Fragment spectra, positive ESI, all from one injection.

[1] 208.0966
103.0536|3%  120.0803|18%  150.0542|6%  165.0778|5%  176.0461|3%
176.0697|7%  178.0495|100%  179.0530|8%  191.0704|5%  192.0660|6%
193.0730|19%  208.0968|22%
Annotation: Likely formula C11H13NO3 ([M+H]+, ion C11H14NO3+). Confidence 0.94. Retention time: 2.7 min.
Structure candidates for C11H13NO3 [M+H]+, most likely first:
  Mariline C, COc1c(C)c(O)cc2c1C(=O)NC2C: 0.18
  COc1c(O)c(O)cc2c1C=NC(C)C2 (in silico): 0.03
  something else: 0.79
Peak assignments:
  208.0968 C11H14NO3+ (precursor)
  193.0730 C10H11NO3+•
  191.0704 C11H11O3+ loss of NH3
  178.0495 C9H8NO3+ loss of C2H6
  176.0697 C10H10NO2+ loss of CH4O
  150.0542 C8H8NO2+ loss of C3H6O
  120.0803 C8H10N+ loss of C3H4O3

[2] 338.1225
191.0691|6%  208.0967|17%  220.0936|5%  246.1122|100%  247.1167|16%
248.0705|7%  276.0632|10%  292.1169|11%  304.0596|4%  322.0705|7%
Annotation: Tentative composition C16H20NO7+. Confidence 0.63. Retention time: 2.9 min.
Peak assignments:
  292.1169 C15H18NO5+ loss of CH2O2
  248.0705 C16H10NO2+ loss of H10O5
  246.1122 C14H16NO3+ loss of C2H4O4
  208.0967 C11H14NO3+ loss of C5H6O4
  191.0691 C11H11O3+ loss of C5H9NO4

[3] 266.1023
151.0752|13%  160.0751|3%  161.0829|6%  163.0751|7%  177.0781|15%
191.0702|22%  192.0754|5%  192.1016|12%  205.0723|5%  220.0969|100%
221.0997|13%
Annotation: Likely formula C13H15NO5 ([M+H]+, ion C13H16NO5+). Confidence 0.99. Retention time: 2.9 min.
Structure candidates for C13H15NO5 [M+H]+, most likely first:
  COc1cc2c(cc1OC)C(=O)N(C)C(C(=O)O)C2: 0.07
  COc1cc2c(c(OC)c1)C(=O)N(CC(=O)O)CC2: 0.05
  COc1cc(OC)c2c(c1)C(=O)N(CC(=O)O)CC2: 0.04
  something else: 0.84
Peak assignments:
  220.0969 C12H14NO3+ loss of CH2O2
  192.1016 C11H14NO2+ loss of C2H2O3
  191.0702 C11H11O3+ loss of C2H5NO2
  177.0781 C10H11NO2+•
  163.0751 C10H11O2+ loss of C3H5NO3
  151.0752 C9H11O2+ loss of C4H5NO3

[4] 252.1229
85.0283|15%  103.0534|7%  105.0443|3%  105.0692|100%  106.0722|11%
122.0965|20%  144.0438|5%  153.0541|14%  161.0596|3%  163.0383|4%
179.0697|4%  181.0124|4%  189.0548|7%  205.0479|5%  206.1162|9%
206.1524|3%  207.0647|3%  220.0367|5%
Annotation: Likely formula C13H17NO4 ([M+H]+, ion C13H18NO4+). Confidence 0.97. Retention time: 2.9 min.
Peak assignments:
  206.1162 C12H16NO2+ loss of CH2O2
  189.0548 C11H9O3+ loss of C2H9NO
  179.0697 C10H11O3+ loss of C3H7NO
  153.0541 C8H9O3+ loss of C5H9NO
  122.0965 C8H12N+ loss of C5H6O4
  105.0692 C8H9+ loss of C5H9NO4
  103.0534 C8H7+ loss of C5H11NO4
  85.0283 C4H5O2+ loss of C9H13NO2

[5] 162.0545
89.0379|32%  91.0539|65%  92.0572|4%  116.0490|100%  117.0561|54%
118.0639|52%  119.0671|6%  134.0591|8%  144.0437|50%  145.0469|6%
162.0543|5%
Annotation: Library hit: Indole-3-carboxylic acid; C9H7NO2; [M+H]+; O=C(O)c1c[nH]c2ccccc12. Retention time: 2.9 min.
Peak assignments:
  162.0543 C9H8NO2+ (precursor)
  144.0437 C9H6NO+ loss of H2O
  118.0639 C8H8N+ loss of CO2
  117.0561 C8H7N+•
  116.0490 C8H6N+ loss of CH2O2
  91.0539 C7H7+ loss of C2HNO2
  89.0379 C7H5+ loss of C2H3NO2

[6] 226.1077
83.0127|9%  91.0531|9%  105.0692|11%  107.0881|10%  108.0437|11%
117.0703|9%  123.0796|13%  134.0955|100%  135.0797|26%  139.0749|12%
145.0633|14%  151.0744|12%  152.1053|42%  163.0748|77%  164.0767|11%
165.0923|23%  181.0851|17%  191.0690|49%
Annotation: Ion formula C11H16NO4+; adduct and structure open. Confidence 1.00. Retention time: 2.9 min.
Peak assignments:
  191.0690 C11H11O3+ loss of H2O + NH3
  181.0851 C10H13O3+ loss of CH3NO
  163.0748 C10H11O2+ loss of CH5NO2
  151.0744 C9H11O2+ loss of C2H5NO2
  145.0633 C10H9O+ loss of CH7NO3
  139.0749 C8H11O2+ loss of C3H5NO2
  135.0797 C9H11O+ loss of C2H5NO3
  117.0703 C9H9+ loss of C2H7NO4
  105.0692 C8H9+ loss of C3H7NO4
  91.0531 C7H7+ loss of C4H9NO4
  83.0127 C4H3O2+ loss of C7H13NO2

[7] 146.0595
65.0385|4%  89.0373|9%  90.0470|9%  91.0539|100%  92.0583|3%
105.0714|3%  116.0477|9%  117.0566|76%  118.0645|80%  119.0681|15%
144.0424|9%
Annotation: Ion formula C9H8NO+; adduct and structure open. Confidence 1.00. Retention time: 2.9 min.
Peak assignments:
  118.0645 C8H8N+ loss of CO
  117.0566 C8H7N+•
  91.0539 C7H7+ loss of C2HNO
  89.0373 C7H5+ loss of C2H3NO

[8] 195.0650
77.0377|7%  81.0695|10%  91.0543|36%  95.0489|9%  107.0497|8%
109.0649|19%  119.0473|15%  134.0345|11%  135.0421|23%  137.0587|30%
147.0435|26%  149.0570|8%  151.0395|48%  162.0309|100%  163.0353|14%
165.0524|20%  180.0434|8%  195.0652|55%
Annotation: Ion formula C10H11O4+; adduct and structure open. Confidence 1.00. Retention time: 3.0 min.
Structure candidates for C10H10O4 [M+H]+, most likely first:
  Meconin, COc1ccc2c(c1OC)C(=O)OC2: 0.07
  Metameconine, COc1cc2c(cc1OC)C(=O)OC2: 0.05
  4,5-dimethoxy-3H-2-benzofuran-1-one, COc1ccc2c(c1OC)COC2=O: 0.04
  something else: 0.84
Peak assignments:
  195.0652 C10H11O4+ (precursor)
  162.0309 C9H6O3+•
  147.0435 C9H7O2+ loss of CH4O2
  137.0587 C8H9O2+ loss of C2H2O2
  109.0649 C7H9O+ loss of C3H2O3
  107.0497 C7H7O+ loss of C3H4O3
  95.0489 C6H7O+ loss of C4H4O3
  91.0543 C7H7+ loss of C3H4O4
  81.0695 C6H9+ loss of C4H2O4
  77.0377 C6H5+ loss of C4H6O4

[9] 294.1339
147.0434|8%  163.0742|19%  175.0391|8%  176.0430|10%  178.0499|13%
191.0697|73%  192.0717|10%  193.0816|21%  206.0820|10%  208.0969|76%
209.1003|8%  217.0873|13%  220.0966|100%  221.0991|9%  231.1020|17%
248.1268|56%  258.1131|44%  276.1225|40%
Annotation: Ion formula C15H20NO5+; adduct and structure open. Confidence 0.93. Retention time: 3.1 min.
Peak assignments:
  276.1225 C15H18NO4+ loss of H2O
  248.1268 C14H18NO3+ loss of CH2O2
  220.0966 C12H14NO3+ loss of C3H6O2
  208.0969 C11H14NO3+ loss of C4H6O2
  191.0697 C11H11O3+ loss of C4H9NO2
  178.0499 C9H8NO3+ loss of C6H12O2
  175.0391 C10H7O3+ loss of C5H13NO2
  163.0742 C10H11O2+ loss of C5H9NO3
  147.0434 C9H7O2+ loss of C6H13NO3

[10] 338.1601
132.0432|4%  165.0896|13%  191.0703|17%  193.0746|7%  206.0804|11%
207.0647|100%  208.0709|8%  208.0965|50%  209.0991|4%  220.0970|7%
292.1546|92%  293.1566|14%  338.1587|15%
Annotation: Likely formula C17H23NO6 ([M+H]+, ion C17H24NO6+). Confidence 0.79. Retention time: 3.1 min.
Peak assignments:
  338.1587 C17H24NO6+ (precursor)
  292.1546 C16H22NO4+ loss of CH2O2
  220.0970 C12H14NO3+ loss of C5H10O3
  208.0965 C11H14NO3+ loss of C6H10O3
  207.0647 C11H11O4+ loss of C6H13NO2
  206.0804 C11H12NO3+ loss of C6H12O3
  191.0703 C11H11O3+ loss of C6H13NO3
  165.0896 C10H13O2+ loss of C7H11NO4

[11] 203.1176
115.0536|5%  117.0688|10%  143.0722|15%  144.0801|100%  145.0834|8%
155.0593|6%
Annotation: [M+H]+, C12H14N2O, CC(=O)NCCc1c[nH]c2ccccc12, N-Acetyltryptamine [level 2]. Retention time: 3.1 min.
Peak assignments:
  155.0593 C10H7N2+ loss of C2H8O
  144.0801 C10H10N+ loss of C2H5NO
  143.0722 C10H9N+•
  117.0688 C9H9+ loss of C3H6N2O
  115.0536 C9H7+ loss of C3H8N2O

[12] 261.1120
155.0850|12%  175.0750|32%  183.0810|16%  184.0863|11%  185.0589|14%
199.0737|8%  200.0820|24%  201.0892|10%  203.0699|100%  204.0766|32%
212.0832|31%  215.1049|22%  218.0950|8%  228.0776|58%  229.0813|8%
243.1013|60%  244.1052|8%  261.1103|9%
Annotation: Ion formula C15H17O4+; adduct and structure open. Confidence 1.00. Retention time: 3.2 min.
Peak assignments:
  261.1103 C15H17O4+ (precursor)
  243.1013 C15H15O3+ loss of H2O
  228.0776 C14H12O3+•
  212.0832 C14H12O2+•
  204.0766 C12H12O3+•
  203.0699 C12H11O3+ loss of C3H6O
  200.0820 C13H12O2+•
  199.0737 C13H11O2+ loss of C2H6O2
  185.0589 C12H9O2+ loss of C3H8O2
  175.0750 C11H11O2+ loss of C4H6O2
  155.0850 C12H11+ loss of C3H6O4

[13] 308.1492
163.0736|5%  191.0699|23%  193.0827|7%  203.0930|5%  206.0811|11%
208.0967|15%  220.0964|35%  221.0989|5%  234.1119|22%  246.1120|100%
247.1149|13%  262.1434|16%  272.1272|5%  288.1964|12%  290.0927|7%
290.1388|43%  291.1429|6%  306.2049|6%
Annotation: Likely formula C16H21NO5 ([M+H]+, ion C16H22NO5+). Confidence 0.96. Retention time: 3.2 min.
Peak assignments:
  290.1388 C16H20NO4+ loss of H2O
  272.1272 C16H18NO3+ loss of 2 H2O
  262.1434 C15H20NO3+ loss of CH2O2
  246.1120 C14H16NO3+ loss of C2H6O2
  234.1119 C13H16NO3+ loss of C3H6O2
  220.0964 C12H14NO3+ loss of C4H8O2
  208.0967 C11H14NO3+ loss of C5H8O2
  206.0811 C11H12NO3+ loss of C5H10O2
  191.0699 C11H11O3+ loss of C5H11NO2

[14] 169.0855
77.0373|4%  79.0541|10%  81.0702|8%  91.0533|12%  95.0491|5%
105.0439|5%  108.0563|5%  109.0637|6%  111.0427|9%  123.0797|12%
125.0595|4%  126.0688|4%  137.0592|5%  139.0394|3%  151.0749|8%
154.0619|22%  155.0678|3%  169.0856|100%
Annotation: Likely formula C9H12O3 ([M+H]+, ion C9H13O3+). Confidence 0.93. Retention time: 3.2 min.
Peak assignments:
  169.0856 C9H13O3+ (precursor)
  154.0619 C8H10O3+•
  151.0749 C9H11O2+ loss of H2O
  139.0394 C7H7O3+ loss of C2H6
  137.0592 C8H9O2+ loss of CH4O
  125.0595 C7H9O2+ loss of C2H4O
  111.0427 C6H7O2+ loss of C3H6O
  109.0637 C7H9O+ loss of C2H4O2
  108.0563 C7H8O+•
  95.0491 C6H7O+ loss of C3H6O2
  91.0533 C7H7+ loss of C2H6O3
  81.0702 C6H9+ loss of C3H4O3
  79.0541 C6H7+ loss of C3H6O3

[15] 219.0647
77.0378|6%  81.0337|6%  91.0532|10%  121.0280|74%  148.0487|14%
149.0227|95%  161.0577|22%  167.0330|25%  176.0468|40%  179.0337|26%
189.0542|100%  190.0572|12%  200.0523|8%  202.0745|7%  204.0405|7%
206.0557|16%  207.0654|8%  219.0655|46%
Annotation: Ion formula C12H11O4+; adduct and structure open. Confidence 0.99. Retention time: 3.2 min.
Peak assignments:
  219.0655 C12H11O4+ (precursor)
  206.0557 C11H10O4+•
  189.0542 C11H9O3+ loss of CH2O
  179.0337 C9H7O4+ loss of C3H4
  176.0468 C10H8O3+•
  167.0330 C8H7O4+ loss of C4H4
  149.0227 C8H5O3+ loss of C4H6O
  121.0280 C7H5O2+ loss of C5H6O2
  91.0532 C7H7+ loss of C5H4O4
  81.0337 C5H5O+ loss of C7H6O3
  77.0378 C6H5+ loss of C6H6O4

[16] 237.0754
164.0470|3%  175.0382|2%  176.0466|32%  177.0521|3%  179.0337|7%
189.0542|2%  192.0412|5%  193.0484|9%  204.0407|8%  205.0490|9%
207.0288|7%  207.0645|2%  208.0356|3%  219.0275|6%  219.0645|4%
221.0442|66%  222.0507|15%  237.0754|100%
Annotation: Likely formula C12H12O5 ([M+H]+, ion C12H13O5+). Class: Benzopyrans. Confidence 1.00. Retention time: 3.2 min.
Peak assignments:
  237.0754 C12H13O5+ (precursor)
  222.0507 C11H10O5+•
  221.0442 C11H9O5+ loss of CH4
  219.0645 C12H11O4+ loss of H2O
  207.0288 C10H7O5+ loss of C2H6
  205.0490 C11H9O4+ loss of CH4O
  204.0407 C11H8O4+•
  193.0484 C10H9O4+ loss of C2H4O
  179.0337 C9H7O4+ loss of C3H6O
  176.0466 C10H8O3+•

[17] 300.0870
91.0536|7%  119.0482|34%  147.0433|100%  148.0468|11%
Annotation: Ion formula C16H14NO5+; adduct and structure open. Confidence 1.00. Retention time: 3.3 min.
Peak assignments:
  147.0433 C9H7O2+ loss of C7H7NO3
  119.0482 C8H7O+ loss of C8H7NO4
  91.0536 C7H7+

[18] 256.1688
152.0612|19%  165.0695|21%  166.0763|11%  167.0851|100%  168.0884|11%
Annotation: Ion formula C17H22NO+; adduct and structure open. Confidence 1.00. Retention time: 3.4 min.
Peak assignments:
  167.0851 C13H11+ loss of C4H11NO
  166.0763 C13H10+•
  152.0612 C12H8+•

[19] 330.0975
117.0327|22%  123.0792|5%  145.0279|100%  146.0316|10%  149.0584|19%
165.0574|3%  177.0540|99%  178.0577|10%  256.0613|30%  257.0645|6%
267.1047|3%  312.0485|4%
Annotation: Ion formula C17H16NO6+; adduct and structure open. Confidence 1.00. Retention time: 3.4 min.
Peak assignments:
  177.0540 C10H9O3+ loss of C7H7NO3
  149.0584 C9H9O2+ loss of C8H7NO4
  145.0279 C9H5O2+ loss of C8H11NO4
  117.0327 C8H5O+

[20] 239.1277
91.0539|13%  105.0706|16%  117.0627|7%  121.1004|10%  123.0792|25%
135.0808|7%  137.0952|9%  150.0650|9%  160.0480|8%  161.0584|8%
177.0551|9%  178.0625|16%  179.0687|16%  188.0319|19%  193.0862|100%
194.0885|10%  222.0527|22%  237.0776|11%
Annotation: Ion formula C13H19O4+; adduct and structure open. Confidence 0.94. Retention time: 3.6 min.
Peak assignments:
  193.0862 C11H13O3+ loss of C2H6O
  179.0687 C10H11O3+ loss of C3H8O
  178.0625 C10H10O3+•
  161.0584 C10H9O2+ loss of C3H10O2
  137.0952 C9H13O+ loss of C4H6O3
  135.0808 C9H11O+ loss of C4H8O3
  121.1004 C9H13+ loss of C4H6O4
  91.0539 C7H7+ loss of C6H12O4

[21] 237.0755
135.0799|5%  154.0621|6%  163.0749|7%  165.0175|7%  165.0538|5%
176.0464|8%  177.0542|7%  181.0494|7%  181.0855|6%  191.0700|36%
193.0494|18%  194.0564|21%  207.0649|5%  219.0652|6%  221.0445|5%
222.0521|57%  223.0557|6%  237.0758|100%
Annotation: Ion formula C12H13O5+; adduct and structure open. Confidence 1.00. Retention time: 3.7 min.
Peak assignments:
  237.0758 C12H13O5+ (precursor)
  222.0521 C11H10O5+•
  221.0445 C11H9O5+ loss of CH4
  219.0652 C12H11O4+ loss of H2O
  207.0649 C11H11O4+ loss of CH2O
  194.0564 C10H10O4+•
  193.0494 C10H9O4+ loss of C2H4O
  191.0700 C11H11O3+ loss of CH2O2
  181.0855 C10H13O3+ loss of C2O2
  181.0494 C9H9O4+ loss of C3H4O
  177.0542 C10H9O3+ loss of C2H4O2
  176.0464 C10H8O3+•
  165.0538 C9H9O3+ loss of C3H4O2
  165.0175 C8H5O4+ loss of C4H8O
  163.0749 C10H11O2+ loss of C2H2O3
  154.0621 C8H10O3+•
  135.0799 C9H11O+ loss of C3H2O4

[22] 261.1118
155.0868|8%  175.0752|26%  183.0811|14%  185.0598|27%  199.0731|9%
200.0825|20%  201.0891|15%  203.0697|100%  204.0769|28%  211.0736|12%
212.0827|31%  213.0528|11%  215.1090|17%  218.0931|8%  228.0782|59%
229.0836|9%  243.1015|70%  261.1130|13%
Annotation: Ion formula C15H17O4+; adduct and structure open. Confidence 1.00. Retention time: 3.7 min.
Peak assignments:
  261.1130 C15H17O4+ (precursor)
  243.1015 C15H15O3+ loss of H2O
  228.0782 C14H12O3+•
  212.0827 C14H12O2+•
  211.0736 C14H11O2+ loss of CH6O2
  204.0769 C12H12O3+•
  203.0697 C12H11O3+ loss of C3H6O
  200.0825 C13H12O2+•
  185.0598 C12H9O2+ loss of C3H8O2
  175.0752 C11H11O2+ loss of C4H6O2

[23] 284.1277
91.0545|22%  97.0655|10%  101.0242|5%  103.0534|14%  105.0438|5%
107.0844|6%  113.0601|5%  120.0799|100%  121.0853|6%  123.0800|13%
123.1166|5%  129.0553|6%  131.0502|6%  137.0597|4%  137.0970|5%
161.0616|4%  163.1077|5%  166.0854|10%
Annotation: Likely formula C17H17NO3 ([M+H]+, ion C17H18NO3+). Confidence 0.93. Retention time: 3.8 min.
Structure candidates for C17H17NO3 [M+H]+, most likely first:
  O=C(Cc1ccccc1)NC(Cc1ccccc1)C(=O)O: 0.19
  something else: 0.81
Peak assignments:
  166.0854 C9H12NO2+ loss of C8H6O
  137.0597 C8H9O2+ loss of C9H9NO
  120.0799 C8H10N+ loss of C9H8O3
  113.0601 C6H9O2+ loss of C11H9NO
  107.0844 C8H11+ loss of C9H7NO3
  103.0534 C8H7+ loss of C9H11NO3
  91.0545 C7H7+ loss of C10H11NO3

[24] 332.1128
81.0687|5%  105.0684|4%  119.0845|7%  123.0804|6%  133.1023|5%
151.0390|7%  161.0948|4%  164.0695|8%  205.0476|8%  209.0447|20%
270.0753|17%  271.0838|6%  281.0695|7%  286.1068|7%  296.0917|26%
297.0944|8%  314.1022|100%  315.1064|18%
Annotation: Likely formula C17H17NO6 ([M+H]+, ion C17H18NO6+). Confidence 0.71. Retention time: 3.8 min.
Peak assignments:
  314.1022 C17H16NO5+ loss of H2O
  296.0917 C17H14NO4+ loss of 2 H2O
  286.1068 C16H16NO4+ loss of CH2O2
  270.0753 C15H12NO4+ loss of C2H6O2
  209.0447 C10H9O5+ loss of C7H9NO
  164.0695 C9H10NO2+ loss of C8H8O4
  151.0390 C8H7O3+ loss of C9H11NO3
  119.0845 C9H11+
  81.0687 C6H9+

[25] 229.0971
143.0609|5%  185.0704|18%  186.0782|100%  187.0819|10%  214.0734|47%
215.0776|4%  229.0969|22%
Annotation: Ion formula C13H13N2O2+; adduct and structure open. Confidence 0.99. Retention time: 3.8 min.
Peak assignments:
  229.0969 C13H13N2O2+ (precursor)
  214.0734 C12H10N2O2+•
  186.0782 C11H10N2O+•
  185.0704 C11H9N2O+ loss of C2H4O
  143.0609 C9H7N2+ loss of C4H6O2

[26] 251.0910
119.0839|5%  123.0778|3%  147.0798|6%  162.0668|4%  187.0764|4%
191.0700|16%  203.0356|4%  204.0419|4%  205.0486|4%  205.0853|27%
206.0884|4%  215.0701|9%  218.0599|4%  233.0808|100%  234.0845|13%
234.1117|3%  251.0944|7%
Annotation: Citrinin, CC1=C2C(=COC(C)C2C)C(=O)C(C(=O)O)=C1O; C13H14O5, [M+H]+. No standard was run. Confidence 0.98. Retention time: 3.9 min.
Structure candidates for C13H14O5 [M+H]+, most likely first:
  Citrinin, CC1=C2C(=COC(C)C2C)C(=O)C(C(=O)O)=C1O: 0.98
  something else: 0.02
Peak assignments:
  233.0808 C13H13O4+ loss of H2O
  215.0701 C13H11O3+ loss of 2 H2O
  205.0853 C12H13O3+ loss of CH2O2
  191.0700 C11H11O3+ loss of C2H4O2
  147.0798 C10H11O+ loss of C3H4O4

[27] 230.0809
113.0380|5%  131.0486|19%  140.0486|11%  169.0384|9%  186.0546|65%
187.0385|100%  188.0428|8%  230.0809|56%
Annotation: Likely formula C13H11NO3 ([M+H]+, ion C13H12NO3+). Confidence 0.78. Retention time: 4.0 min.
Peak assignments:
  230.0809 C13H12NO3+ (precursor)
  187.0385 C11H7O3+ loss of C2H5N
  186.0546 C11H8NO2+ loss of C2H4O
  140.0486 C10H6N+ loss of C3H6O3
  131.0486 C9H7O+ loss of C4H5NO2
  113.0380 C9H5+ loss of C4H7NO3

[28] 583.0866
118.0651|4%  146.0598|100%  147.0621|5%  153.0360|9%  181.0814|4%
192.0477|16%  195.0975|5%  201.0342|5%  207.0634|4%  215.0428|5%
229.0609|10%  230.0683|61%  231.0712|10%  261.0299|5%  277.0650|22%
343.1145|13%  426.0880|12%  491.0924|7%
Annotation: Unknown. Retention time: 4.0 min.

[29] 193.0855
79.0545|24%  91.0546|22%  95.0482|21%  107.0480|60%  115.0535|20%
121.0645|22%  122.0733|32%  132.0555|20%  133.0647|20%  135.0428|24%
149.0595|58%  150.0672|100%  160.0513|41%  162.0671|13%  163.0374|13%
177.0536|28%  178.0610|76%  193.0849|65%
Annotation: Ion formula C11H13O3+; adduct and structure open. Confidence 1.00. Retention time: 4.1 min.
Peak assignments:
  193.0849 C11H13O3+ (precursor)
  178.0610 C10H10O3+•
  177.0536 C10H9O3+ loss of CH4
  163.0374 C9H7O3+ loss of C2H6
  162.0671 C10H10O2+•
  160.0513 C10H8O2+•
  150.0672 C9H10O2+•
  149.0595 C9H9O2+ loss of C2H4O
  135.0428 C8H7O2+ loss of C3H6O
  133.0647 C9H9O+ loss of C2H4O2
  121.0645 C8H9O+ loss of C3H4O2
  115.0535 C9H7+ loss of C2H6O3
  107.0480 C7H7O+ loss of C4H6O2
  95.0482 C6H7O+ loss of C5H6O2
  91.0546 C7H7+ loss of C4H6O3
  79.0545 C6H7+ loss of C5H6O3

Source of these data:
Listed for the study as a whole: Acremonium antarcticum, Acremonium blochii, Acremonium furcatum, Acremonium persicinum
Acquired on: impact HD
Preparation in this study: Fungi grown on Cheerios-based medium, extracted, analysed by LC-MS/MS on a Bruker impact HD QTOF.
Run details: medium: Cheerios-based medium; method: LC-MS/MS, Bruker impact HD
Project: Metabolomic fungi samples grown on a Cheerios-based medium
Tags: Metabolomic, fungi, Microbes, Cheerios
Accession: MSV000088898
